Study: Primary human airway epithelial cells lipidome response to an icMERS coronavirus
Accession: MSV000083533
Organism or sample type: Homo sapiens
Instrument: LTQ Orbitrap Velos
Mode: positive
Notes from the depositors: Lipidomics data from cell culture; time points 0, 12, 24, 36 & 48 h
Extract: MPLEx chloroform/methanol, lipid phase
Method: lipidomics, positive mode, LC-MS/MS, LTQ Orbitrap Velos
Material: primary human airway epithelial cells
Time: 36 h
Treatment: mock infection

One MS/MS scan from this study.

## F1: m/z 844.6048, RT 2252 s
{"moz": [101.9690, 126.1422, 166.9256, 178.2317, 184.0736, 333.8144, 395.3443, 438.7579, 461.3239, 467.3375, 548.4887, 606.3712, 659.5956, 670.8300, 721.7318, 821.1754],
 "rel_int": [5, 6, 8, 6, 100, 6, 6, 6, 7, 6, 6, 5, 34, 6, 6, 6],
 "ann": ["", "", "", "", "", "", "", "", "", "C27H47O6+", "C31H66NO6+", "", "C43H79O4+", "", "", ""]}

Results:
F1 (844.6048): phosphatidylserine; PS 40:2; C46H86NO10P; [M+H]+.
